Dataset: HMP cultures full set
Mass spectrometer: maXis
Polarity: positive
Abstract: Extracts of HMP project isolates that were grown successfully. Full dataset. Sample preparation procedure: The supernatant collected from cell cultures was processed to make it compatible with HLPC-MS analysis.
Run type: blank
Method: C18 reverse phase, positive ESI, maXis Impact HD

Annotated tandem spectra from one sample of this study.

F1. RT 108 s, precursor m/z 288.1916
84.0435 5 C4H6NO+
86.0959 100 C5H12N+
87.0989 7
118.0860 5 C5H12NO2+
120.0784 6
129.1025 18 C6H13N2O+
143.1187 8
171.1127 21 C8H15N2O2+
175.1071 24 C7H15N2O3+
288.1879 9 precursor
What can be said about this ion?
Likely formula C13H25N3O4 ([M+H]+, ion C13H26N3O4+). Class: Polypeptides. Confidence 1.00.
Chance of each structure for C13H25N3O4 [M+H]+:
Leu-Gly-Val, CC(C)CC(N)C(=O)NCC(=O)NC(C(=O)O)C(C)C, p=0.28
Ile-Gly-Val, CCC(C)C(N)C(=O)NCC(=O)NC(C(=O)O)C(C)C, p=0.17
not listed, p=0.55

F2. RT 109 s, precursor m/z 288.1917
86.0961 100 C5H12N+
87.0996 5
118.0858 9 C5H12NO2+
129.1021 10 C6H13N2O+
143.1172 7 C7H15N2O+
157.0971 4
171.1135 23
175.1070 22 C7H15N2O3+
176.1110 5
288.1903 9 precursor
Annotation?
Likely formula C13H25N3O4 ([M+H]+, ion C13H26N3O4+). Class: Polypeptides. Confidence 1.00.
Chance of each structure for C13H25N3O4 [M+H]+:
Leu-Gly-Val, CC(C)CC(N)C(=O)NCC(=O)NC(C(=O)O)C(C)C, p=0.28
Ile-Gly-Val, CCC(C)C(N)C(=O)NCC(=O)NC(C(=O)O)C(C)C, p=0.17
not listed, p=0.55

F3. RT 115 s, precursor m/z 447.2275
84.0434 8 C4H6NO+
86.0958 35 C5H12N+
102.0533 5
104.0519 41 C4H10NS+
110.0689 11
129.1007 7 C6H13N2O+
136.0731 9
147.0775 11 C8H9N3+•
181.0965 9 C9H13N2O2+
183.1505 24
201.1089 19
211.1402 15
212.0953 8
219.1310 8
229.0990 35 C10H17N2O2S+
230.1071 8
294.1802 5 C15H24N3O3+
316.1849 100 C14H26N3O5+
317.1866 15
325.0826 5
330.1868 6
342.1844 50
343.1839 7 C16H27N2O6+
360.1768 6
390.8172 7
419.7221 8
429.1880 5
447.2276 86 precursor
Annotation?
Likely formula C19H34N4O6S ([M+H]+, ion C19H35N4O6S+). Confidence 0.96.
Chance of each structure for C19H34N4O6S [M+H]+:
CSCCC(N)C(=O)N1CCCC1C(=O)NC(CC(C)C)C(=O)NC(CO)C(=O)O (in silico), p=0.08
CCC(C)C(NC(=O)C1CCCN1C(=O)C(N)CCSC)C(=O)NC(CO)C(=O)O (in silico), p=0.07
not listed, p=0.85

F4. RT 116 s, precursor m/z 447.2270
86.0950 38
88.0412 5
102.0553 10 C4H8NO2+
104.0531 41 C4H10NS+
110.0707 10 C5H8N3+
136.0748 5 C8H10NO+
147.0711 7
147.1128 5 C6H15N2O2+
181.0976 14
183.1498 42
184.1596 8
201.1035 19
203.1018 7 C8H15N2O4+
211.1440 25 C11H19N2O2+
219.1339 19 C9H19N2O4+
229.1007 30
230.0968 10
244.1293 11
290.1850 5 C16H24N3O2+
314.1853 7 C18H24N3O2+
316.1853 88 C14H26N3O5+
317.1839 6 C18H25N2O3+
342.1813 55
343.1817 12
378.8683 6
419.7168 12
445.2011 5
447.2244 100 precursor
Annotation?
Likely formula C19H34N4O6S ([M+H]+, ion C19H35N4O6S+). Confidence 0.95.
Chance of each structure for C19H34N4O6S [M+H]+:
CSCCC(N)C(=O)N1CCCC1C(=O)NC(CC(C)C)C(=O)NC(CO)C(=O)O (in silico), p=0.08
CCC(C)C(NC(=O)C1CCCN1C(=O)C(N)CCSC)C(=O)NC(CO)C(=O)O (in silico), p=0.07
not listed, p=0.85

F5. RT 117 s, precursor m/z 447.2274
86.0949 38
104.0517 19 C4H10NS+
110.0700 4 C5H8N3+
119.0487 4 C8H7O+
125.0701 4 C6H9N2O+
130.0491 4 C5H8NO3+
136.0751 6 C8H10NO+
147.0746 9
153.1037 4
181.0969 8 C9H13N2O2+
183.1485 27 C10H19N2O+
184.1570 6
201.1049 20 C9H17N2OS+
211.1428 15 C11H19N2O2+
212.1455 5
219.1329 7 C9H19N2O4+
229.1001 31
230.1053 8
298.1743 5 C14H24N3O4+
314.1814 4
316.1870 59
317.1917 9
324.1723 6 C16H26N3O2S+
342.1823 45 C16H28N3O3S+
343.1786 7 C15H27N4O3S+
420.2184 4
445.2083 4
447.2256 100 precursor
Best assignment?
Likely formula C19H34N4O6S ([M+H]+, ion C19H35N4O6S+). Confidence 0.96.
Chance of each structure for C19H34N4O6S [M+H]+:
CSCCC(N)C(=O)N1CCCC1C(=O)NC(CC(C)C)C(=O)NC(CO)C(=O)O (in silico), p=0.08
CCC(C)C(NC(=O)C1CCCN1C(=O)C(N)CCSC)C(=O)NC(CO)C(=O)O (in silico), p=0.07
not listed, p=0.85

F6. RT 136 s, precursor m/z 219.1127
86.0966 15
91.0546 7 C7H7+
103.0540 13 C8H7+
110.0686 5
113.0384 7 C9H5+
120.0803 100 C8H10N+
121.0646 3
121.0860 11
128.0575 7
131.0713 4
146.0966 14 C10H12N+
147.0946 5
160.0753 4
172.1146 3
174.0920 11
191.1164 20 C11H15N2O+
202.0864 4
219.1124 69 precursor
What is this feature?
Likely formula C12H14N2O2 ([M+H]+, ion C12H15N2O2+). Class: Carboxylic acids and derivatives. Confidence 0.95.
Chance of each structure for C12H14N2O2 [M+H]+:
Cyclo(L-Phe-Ala), CC1NC(=O)C(Cc2ccccc2)NC1=O, p=0.45
not listed, p=0.55

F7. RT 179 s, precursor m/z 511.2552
130.0645 58 C9H8N+
131.0680 5
158.0598 5 C10H8NO+
227.1173 87 C14H15N2O+
228.1213 15
229.1545 18 C11H21N2O3+
255.1124 100 C15H15N2O2+
256.1155 14
283.1077 45
284.1110 8
380.1606 10
What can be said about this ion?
Likely formula C27H34N4O6 ([M+H]+, ion C27H35N4O6+). Confidence 0.96.

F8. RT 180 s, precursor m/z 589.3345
86.0955 4
133.0396 4 C7H5N2O+
134.0227 8 C7H4NO2+
148.1111 3
151.0495 32 C7H7N2O2+
152.0337 5 C7H6NO3+
163.0505 15
184.0750 14 C12H10NO+
215.1409 8
219.1122 18 C12H15N2O2+
225.1612 3
229.1532 26 C11H21N2O3+
230.1157 4
230.1556 4
236.1391 39 C12H18N3O2+
237.1390 5
245.1126 5
264.1343 27 C15H20O4+•
265.1386 4
319.1444 5
326.2071 100
327.2094 16
347.1390 6
361.1948 4 C16H29N2O7+
474.7434 6
475.2478 3
What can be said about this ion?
Likely formula C29H44N6O7 ([M+H]+, ion C29H45N6O7+). Confidence 0.94.

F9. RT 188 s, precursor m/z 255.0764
127.0549 3
128.0519 2
153.0569 3
154.0652 30 C11H8N+
155.0651 4
164.0481 2
179.0612 6
181.0756 79 C12H9N2+
182.0785 14
209.0712 43
210.0769 4
227.0812 77 C13H11N2O2+
228.0843 11
237.0646 31 C14H9N2O2+
238.0700 6
255.0758 100 precursor
What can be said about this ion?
Likely formula C14H10N2O3 ([M+H]+, ion C14H11N2O3+). Confidence 0.98.
Chance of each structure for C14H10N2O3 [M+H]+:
9H-Pyrido(3,4-b)indole-3-carboxylic acid, 1-acetyl-, CC(=O)c1nc(C(=O)O)cc2c1[nH]c1ccccc12, p=0.15
O=C(O)c1cc2c([nH]c3ccccc32)c(C=CO)n1 (in silico), p=0.10
not listed, p=0.75

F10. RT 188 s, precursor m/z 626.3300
116.0696 18 C5H10NO2+
160.0505 17 C8H6N3O+
178.0610 39 C8H8N3O2+
179.0633 4
183.1487 39 C10H19N2O+
184.1515 5
188.0452 18 C9H6N3O2+
206.0554 31 C9H8N3O3+
207.0608 3
211.1439 70 C11H19N2O2+
212.1465 9
229.1532 9 C11H21N2O3+
273.1344 89 C16H19NO3+•
274.1373 14
301.1293 67 C17H19NO4+•
302.1332 10
326.2075 100 C17H24N7+
327.2111 18
398.1823 86 C22H26N2O5+•
399.1852 17
483.2737 6 C30H35N4O2+
511.2657 22
512.2703 7
Which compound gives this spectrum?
Likely formula C31H43N7O7 ([M+H]+, ion C31H44N7O7+). Class: Carboxylic acids and derivatives. Confidence 0.96.

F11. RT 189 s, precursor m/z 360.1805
103.0387 19 C4H7O3+
154.0655 5
155.0724 12 C11H9N+•
156.0798 21 C11H10N+
167.0728 9 C12H9N+•
168.0801 18 C12H10N+
170.0950 8 C12H12N+
180.0798 5 C13H10N+
181.0887 6
182.0951 5 C13H12N+
185.0833 8 C12H11NO+•
194.0961 4 C14H12N+
214.0852 8 C13H12NO2+
254.1530 9 C17H20NO+
258.1489 17
259.1518 5
270.1478 60 C17H20NO2+
271.1494 9
282.1483 41 C18H20NO2+
283.1518 7
296.1646 18
300.1587 70 C18H22NO3+
301.1617 14
312.1577 4 C19H22NO3+
314.1747 18 C19H24NO3+
324.1601 16
342.1692 13 C20H24NO4+
360.1805 100 precursor
What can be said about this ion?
Likely formula C20H25NO5 ([M+H]+, ion C20H26NO5+). Confidence 0.96.

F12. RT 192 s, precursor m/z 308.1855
91.0526 5
119.0485 15 C8H7O+
123.0425 19 C7H7O2+
127.1143 7
136.0748 80 C8H10NO+ tyrosine immonium
137.0792 5
147.0423 8
156.0538 4
165.0541 34 C9H9O3+ (*C(Cc1ccc(O)cc1)C(=O)O)
166.0658 3
182.0795 100 C9H12NO3+ (*NC(Cc1ccc(O)cc1)C(=O)O)
183.0816 8
262.1771 3
What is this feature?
Tyr-C8:0, C17H25NO4, [M+H]+, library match (level 2). SMILES CCCCCCCC(=O)NC(Cc1ccc(O)cc1)C(=O)O. Belongs to Organic acids and derivatives / Carboxylic acids and derivatives.

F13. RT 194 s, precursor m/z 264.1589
99.0802 12 C6H11O+ (*C(=O)CCCCC)
120.0802 91 C8H10N+ phenylalanine immonium
121.0823 8
166.0859 100 C9H12NO2+ (*NC(Cc1ccccc1)C(=O)O)
167.0892 14
Which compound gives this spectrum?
Level 2: Phe-C6:0 | C15H21NO3 | [M+H]+ | CCCCCC(=O)NC(Cc1ccccc1)C(=O)O

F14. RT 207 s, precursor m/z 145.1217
75.0443 15 C3H7O2+
83.0492 10 C5H7O+
83.0846 3 C6H11+
84.9567 7
85.0318 3
85.0613 3
86.0439 2
87.0377 3
88.0465 4
89.0599 50
90.0654 2
97.0756 3
97.1001 18 C7H13+
98.0948 5
98.9809 2
99.0408 4
102.9852 3
103.0757 40 C5H11O2+
104.0082 7
107.0701 8
109.1008 9 C8H13+
117.0721 2
118.0688 4
121.0876 3
122.0182 13
125.0950 5
133.0402 3
145.1223 100 precursor
What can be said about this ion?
Likely formula C8H16O2 ([M+H]+, ion C8H17O2+). Class: Fatty Acyls. Confidence 0.93.
Chance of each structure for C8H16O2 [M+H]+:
octanoate, CCCCCCCC(=O)O, p=0.23
6-Methylheptanoic acid, CC(C)CCCCC(=O)O, p=0.05
Methyl heptanoate, CCCCCCC(=O)OC, p=0.04
not listed, p=0.68

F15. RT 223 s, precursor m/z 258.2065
86.0954 74 C5H12N+
87.0992 5
127.1112 20 C8H15O+
132.1017 100 C6H14NO2+
133.1052 6
212.2000 4
240.1913 4
258.2053 6 precursor
Identity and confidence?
Likely formula C14H27NO3 ([M+H]+, ion C14H28NO3+). Class: Carboxylic acids and derivatives. Confidence 1.00.
Chance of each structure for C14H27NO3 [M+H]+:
Leu-C8:0, CCCCCCCC(=O)NC(CC(C)C)C(=O)O, p=0.14
3-methyl-2-(octanoylamino)pentanoic acid, CCCCCCCC(=O)NC(C(=O)O)C(C)CC (in silico), p=0.06
not listed, p=0.80

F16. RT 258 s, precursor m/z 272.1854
98.0590 6 C5H8NO+
100.0386 100 C4H6NO2+
142.0486 36 C6H8NO3+
160.0594 42 C6H10NO4+
161.0638 6
Best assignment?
Likely formula C14H25NO4 ([M+H]+, ion C14H26NO4+). Confidence 0.97.

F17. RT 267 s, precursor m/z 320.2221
120.0803 79 C8H10N+ phenylalanine immonium
121.0832 15
155.1433 6
166.0851 100 C9H12NO2+ (*NC(Cc1ccccc1)C(=O)O)
167.0889 15
Annotation?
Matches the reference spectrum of Phe-C10:0. Formula C19H29NO3, ion [M+H]+, structure CCCCCCCCCC(=O)NC(Cc1ccccc1)C(=O)O.

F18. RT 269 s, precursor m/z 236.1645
79.0330 8
96.0452 14
97.0468 8
101.0068 8
106.0274 21 C6H4NO+
115.0360 10
116.0031 13
124.0391 100 C6H6NO2+
125.0420 23
135.1062 11
140.9896 7
142.0030 6
149.0115 10
176.0008 9
176.9752 5
195.0193 10
204.0986 8
220.2108 9
What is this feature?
The ion is C14H22NO2+. Confidence 0.96.

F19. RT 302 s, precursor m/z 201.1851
75.0442 11 C3H7O2+
82.0740 4
83.0483 4 C5H7O+
83.0847 5 C6H11+
86.1014 6
89.0587 49
90.0627 4
95.0854 15 C7H11+
97.1033 7
97.9905 9
103.0751 46 C5H11O2+
109.1064 9
117.0905 22 C6H13O2+
119.9876 4
120.0684 4
125.0959 9
129.0636 4
131.1082 8
131.9809 4
139.0172 4
153.1104 5
158.9695 4
159.1279 7
162.0096 4
168.1004 15
179.1167 5
181.1654 5
201.1849 100 precursor
Annotation?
The ion is C12H25O2+. Confidence 0.91.
Chance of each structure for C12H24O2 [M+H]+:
Dodecanoic acid, CCCCCCCCCCCC(=O)O, p=0.26
Decyl acetate, CCCCCCCCCCOC(C)=O, p=0.08
not listed, p=0.66

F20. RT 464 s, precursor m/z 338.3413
81.0687 5 C6H9+
83.0849 14 C6H11+
85.0991 4
95.0856 6 C7H11+
97.0626 6
97.1000 18 C7H13+
100.0741 9
109.0991 5
111.0792 6 C7H11O+
111.1141 5
114.0880 7
121.1009 5 C9H13+
123.1175 4
125.1310 5 C9H17+
128.1070 4 C7H14NO+
135.1161 8 C10H15+
137.1320 5 C10H17+
142.1217 7 C8H16NO+
149.1313 5 C11H17+
156.1373 4 C9H18NO+
184.1708 7
198.1838 5 C12H24NO+
268.2634 4
282.2792 7
303.3013 18
321.3131 28 C22H41O+
322.3197 8
338.3405 100 precursor
Identity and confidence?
Likely formula C22H43NO ([M+H]+, ion C22H44NO+). Class: Fatty Acyls. Confidence 0.97.

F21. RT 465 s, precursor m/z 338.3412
81.0702 9 C6H9+
83.0845 12 C6H11+
85.0988 4
95.0850 8 C7H11+
97.0639 4 C6H9O+
97.1017 15
100.0746 5 C5H10NO+
109.0984 8
111.0800 6 C7H11O+
111.1153 12 C8H15+
114.0892 3
121.1016 4 C9H13+
123.1150 3
125.0970 4
128.1045 5
135.1172 5 C10H15+
137.1313 3 C10H17+
149.1294 6
156.1389 6
170.1533 5 C10H20NO+
177.1634 3 C13H21+
226.2178 4
296.2948 4
303.3027 22 C22H39+
304.3061 5
321.3132 21 C22H41O+
322.3191 7
338.3415 100 precursor
What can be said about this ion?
Likely formula C22H43NO ([M+H]+, ion C22H44NO+). Class: Fatty Acyls. Confidence 0.96.
